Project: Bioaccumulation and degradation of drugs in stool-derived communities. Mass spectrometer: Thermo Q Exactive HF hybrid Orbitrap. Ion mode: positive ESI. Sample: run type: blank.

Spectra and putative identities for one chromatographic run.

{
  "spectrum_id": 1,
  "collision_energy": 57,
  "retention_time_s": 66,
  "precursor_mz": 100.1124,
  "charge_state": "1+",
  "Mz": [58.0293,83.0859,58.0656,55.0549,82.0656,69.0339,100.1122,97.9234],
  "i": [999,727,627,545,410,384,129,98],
  "ann": ["","C6H11+ (loss of NH3)","","C4H7+ (loss of C2H7N)","","","C6H14N+ (precursor)",""]
}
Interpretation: Putatively Cyclohexylamine (C6H13N, [M+H]+): NC1CCCCC1

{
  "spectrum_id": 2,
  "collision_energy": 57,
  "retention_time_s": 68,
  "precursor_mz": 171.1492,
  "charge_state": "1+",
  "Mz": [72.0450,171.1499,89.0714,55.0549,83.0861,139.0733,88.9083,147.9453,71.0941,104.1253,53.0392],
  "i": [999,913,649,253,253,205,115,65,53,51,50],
  "ann": ["C3H6NO+ (loss of C6H13N)","C9H19N2O+ (precursor)","C3H9N2O+ (loss of C6H10)","C4H7+","C6H11+ (loss of C3H8N2O)","","","","","","C4H5+"]
}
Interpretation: Ion C9H19N2O+, likely [M+H]+ of C9H18N2O; structure open. Estimated probability 0.98.
Candidates for C9H18N2O [M+H]+, with the chance of each: 36% 3-Cyclohexyl-1,1-dimethylurea, CN(C)C(=O)NC1CCCCC1 | 64% none of these

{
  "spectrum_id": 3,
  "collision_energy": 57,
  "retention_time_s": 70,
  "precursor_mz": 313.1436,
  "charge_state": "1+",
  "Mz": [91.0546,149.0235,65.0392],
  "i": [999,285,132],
  "ann": ["C7H7+","C8H5O3+","C5H5+"]
}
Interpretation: The ion is C19H21O4+. Estimated probability 1.00.

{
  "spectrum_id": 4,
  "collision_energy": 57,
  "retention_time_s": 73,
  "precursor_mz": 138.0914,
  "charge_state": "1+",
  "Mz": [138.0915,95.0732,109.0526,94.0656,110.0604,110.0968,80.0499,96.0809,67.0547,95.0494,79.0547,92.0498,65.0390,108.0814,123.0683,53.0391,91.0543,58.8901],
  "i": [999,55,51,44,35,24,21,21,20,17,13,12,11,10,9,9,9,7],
  "ann": ["C8H12NO+ (precursor)","","C6H7NO+•","C6H8N+ (loss of C2H4O)","C6H8NO+ (loss of C2H4)","C7H12N+ (loss of CO)","C5H6N+ (loss of C3H6O)","C6H10N+ (loss of C2H2O)","C5H7+ (loss of C3H5NO)","C6H7O+ (loss of C2H5N)","C6H7+ (loss of C2H5NO)","C6H6N+ (loss of C2H6O)","C5H5+ (loss of C3H7NO)","C7H10N+ (loss of CH2O)","C7H9NO+•","C4H5+ (loss of C4H7NO)","C7H7+ (loss of CH5NO)",""]
}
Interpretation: Ion C8H12NO+, likely [M+H]+ of C8H11NO; structure open. Estimated probability 0.95.

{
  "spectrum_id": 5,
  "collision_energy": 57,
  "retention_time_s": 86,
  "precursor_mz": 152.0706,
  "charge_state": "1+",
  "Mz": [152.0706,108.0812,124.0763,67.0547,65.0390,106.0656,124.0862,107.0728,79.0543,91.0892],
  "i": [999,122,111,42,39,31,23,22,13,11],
  "ann": ["C8H10NO2+ (precursor)","C7H10N+ (loss of CO2)","C7H10NO+ (loss of CO)","C5H7+ (loss of C3H3NO2)","C5H5+ (loss of C3H5NO2)","C7H8N+ (loss of CH2O2)","","C7H9N+•","C6H7+ (loss of C2H3NO2)",""]
}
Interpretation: The ion is C8H10NO2+. Estimated probability 1.00.
Candidates, with the chance of each: 17% 2,6-dimethylpyridine-4-carboxylic acid, Cc1cc(C(=O)O)cc(C)n1 as [M+H]+ | 5% 1,5-dimethylpyridin-1-ium-3-carboxylic acid, Cc1cc(C(=O)O)c[n+](C)c1 as [M]+ | 78% none of these
